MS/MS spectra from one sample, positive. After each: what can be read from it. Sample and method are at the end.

spec = Spectrum(spectrum_id="F1", charge_state="1+", precursor=864.8375, collision_energy=21, ms2=[(202.1807,12,"C11H24NO2+"),(203.0855,39),(429.1613,6),(563.5388,26,"C37H71O3+"),(565.5552,49,"C37H73O3+"),(577.5161,7),(579.5327,12),(591.5703,100,"C39H75O3+"),(847.8083,9),(864.8369,15,"C55H110NO5+ precursor")])
Assignment: Best ion formula, uncertain: C55H110NO5+. RT 793 s.

spec = Spectrum(spectrum_id="F2", charge_state="1+", precursor=934.8764, collision_energy=21, ms2=[(523.4716,8,"C33H63O4+"),(524.4750,15),(551.5031,30,"C35H67O4+"),(552.5064,36),(580.5394,8),(606.5545,7),(633.5794,13),(634.5848,12),(635.5970,6,"C41H79O4+"),(636.6008,9),(661.6131,41,"C43H81O4+"),(662.6163,100),(689.6442,5,"C45H85O4+"),(690.6458,20)])
Assignment: triacylglycerol; TG 56:1; C59H112O6; [M+NH4]+. RT 803 s.

spec = Spectrum(spectrum_id="F3", charge_state="1+", precursor=1012.9247, collision_energy=21, ms2=[(352.3739,5),(358.8745,5),(367.0608,4),(601.5204,8,"C39H69O4+"),(603.5353,29,"C39H71O4+"),(629.5512,9,"C41H73O4+"),(685.6123,5,"C45H81O4+"),(691.1040,5),(713.6440,60,"C47H85O4+"),(715.6578,6,"C47H87O4+"),(741.6786,6),(820.1765,6),(1012.9266,100,"C65H122NO6+ precursor")])
Assignment: Level 3: TG 62:4 | C65H118O6 | [M+NH4]+. RT 817 s.

spec = Spectrum(spectrum_id="F4", charge_state="1+", precursor=752.7281, collision_energy=21, ms2=[(88.1120,43),(89.1153,10),(135.1169,4,"C10H15+"),(147.1169,5,"C11H15+"),(161.1326,5,"C12H17+"),(243.2104,3),(369.3515,100,"C27H45+"),(752.7264,7,"C51H94NO2+ precursor")])
Assignment: Composition C51H94NO2+; not identified further. RT 819 s.

spec = Spectrum(spectrum_id="F5", charge_state="1+", precursor=976.9258, collision_energy=21, ms2=[(278.7905,7),(319.8282,9),(406.0910,7),(451.5313,8),(563.5004,11),(577.5200,14,"C37H69O4+"),(579.5349,14,"C37H71O4+"),(605.0952,7),(648.8813,8),(675.6266,22,"C44H83O4+"),(677.6417,18),(689.6468,10),(703.6590,37,"C46H87O4+"),(976.9266,100,"C62H122NO6+ precursor")])
Assignment: [M+NH4]+ of TG 59:1, C62H118O6 (rule-based lipid annotation). RT 838 s.

spec = Spectrum(spectrum_id="F6", charge_state="1+", precursor=1002.9416, collision_energy=21, ms2=[(109.1012,7,"C8H13+"),(351.8908,6),(426.2130,6),(434.0687,6),(577.5212,7),(591.5341,15,"C38H71O4+"),(605.5484,11,"C39H73O4+"),(689.6448,12,"C45H85O4+"),(701.6399,12),(703.6603,39,"C46H87O4+"),(729.6742,16,"C48H89O4+"),(775.7076,6),(977.2625,6),(1002.9426,100,"C64H124NO6+ precursor")])
Assignment: [M+NH4]+ of TG 61:2, C64H120O6 (rule-based lipid annotation). RT 842 s.

spec = Spectrum(spectrum_id="F7", charge_state="1+", precursor=506.3838, collision_energy=21, ms2=[(60.0808,100,"C3H10N+"),(73.0287,95,"C3H5O2+"),(101.0063,77),(110.1246,71),(112.0413,84),(116.1073,94,"C6H14NO+"),(134.0807,79,"C5H12NO3+"),(196.0969,81,"C10H14NO3+"),(295.3031,96),(327.1491,91)])
Assignment: Composition C30H52NO5+; not identified further. RT 845 s.

spec = Spectrum(spectrum_id="F8", charge_state="1+", precursor=371.3154, collision_energy=21, ms2=[(71.0856,14,"C5H11+"),(81.0576,13),(111.0441,40,"C6H7O2+"),(122.1013,11),(129.0546,100,"C6H9O3+"),(133.0862,12),(147.0651,47,"C6H11O4+"),(241.1797,14,"C14H25O3+ (loss of C8H18O)"),(259.1909,27,"C14H27O4+ (loss of C8H16)"),(299.1684,10),(328.0727,10),(355.0689,24),(371.3144,27,"C22H43O4+ precursor")])
Assignment: Likely formula C22H42O4 ([M+H]+, ion C22H43O4+). RT 1229 s.
Candidates for C22H42O4 [M+H]+, with the chance of each: 30% Di(2-ethylhexyl) adipate, CCCCC(CC)COC(=O)CCCCC(=O)OCC(CC)CCCC; 5% bis(2,2,4-trimethylpentyl) hexanedioate, CC(C)CC(C)(C)COC(=O)CCCCC(=O)OCC(C)(C)CC(C)C; 4% Dioctyl adipate, CCCCCCCCOC(=O)CCCCC(=O)OCCCCCCCC; 61% something else

spec = Spectrum(spectrum_id="F9", charge_state="1+", precursor=592.3538, collision_energy=21, ms2=[(73.0285,22,"C3H5O2+"),(89.0599,21,"C4H9O2+"),(133.0861,25,"C6H13O3+"),(177.1126,12,"C8H17O4+"),(348.8633,8),(386.8790,8),(535.0374,7),(592.3538,100,"C25H54NO14+ precursor")])
Assignment: Likely formula C25H50O14 ([M+NH4]+, ion C25H54NO14+). RT 1312 s.
Candidates for C25H50O14 [M+NH4]+, with the chance of each: 19% O=COCCOCCOCCOCCOCCOCCOCCOCCOCCOCCOCCOCCO (in silico); 5% COC(=O)COCCOCCOCCOCCOCCOCCOCCOCCOCCOCCOCCO; 4% O=C(O)CCOCCOCCOCCOCCOCCOCCOCCOCCOCCOCCOCCO; 72% something else

spec = Spectrum(spectrum_id="F10", charge_state="1+", precursor=652.4111, collision_energy=21, ms2=[(87.0440,5,"C4H7O2+"),(88.1121,17),(89.0597,38,"C4H9O2+"),(107.9670,2),(131.0700,3,"C6H11O3+"),(133.0859,34,"C6H13O3+"),(158.9644,3),(175.0965,2,"C8H15O4+"),(177.1122,9,"C8H17O4+"),(221.1382,3,"C10H21O5+"),(289.6811,2),(440.3657,2),(635.3833,14,"C28H59O15+ (loss of NH3)"),(652.4113,100,"C28H62NO15+ precursor")])
Assignment: Composition C28H62NO15+; not identified further. Likely class: Organooxygen compounds. RT 1314 s.

spec = Spectrum(spectrum_id="F11", charge_state="1+", precursor=225.1961, collision_energy=21, ms2=[(52.0529,1),(100.1120,5,"C6H14N+ (loss of C7H11NO)"),(102.1277,2,"C6H16N+ (loss of C7H9NO)"),(154.1591,1,"C10H20N+ (loss of C3H5NO)"),(225.1961,100,"C13H25N2O+ precursor")])
Assignment: Composition C13H25N2O+; not identified further. RT 1332 s.

spec = Spectrum(spectrum_id="F12", charge_state="1+", precursor=244.2271, collision_energy=21, ms2=[(58.9674,34),(91.0221,38),(212.2006,87,"C13H26NO+ (loss of CH4O)"),(217.8920,33),(226.2173,49,"C14H28NO+ (loss of H2O)"),(244.2276,100,"C14H30NO2+ precursor")])
Assignment: Composition C14H30NO2+; not identified further. RT 1580 s.
Candidates for C14H29NO2 [M+H]+, with the chance of each: 8% 3-dehydrotetradecasphinganine, CCCCCCCCCCCC(=O)C(N)CO; 92% something else

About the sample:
Organism or sample type: Homo sapiens; human cytomegalovirus
Instrument: Thermo Orbitrap Exploris 240
Dose: 100 ug/mL
Strain: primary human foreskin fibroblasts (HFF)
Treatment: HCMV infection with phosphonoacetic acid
Method: positive mode, reversed phase C18
Material: cultured primary fibroblast cells
Time: 72 hours post infection
Title: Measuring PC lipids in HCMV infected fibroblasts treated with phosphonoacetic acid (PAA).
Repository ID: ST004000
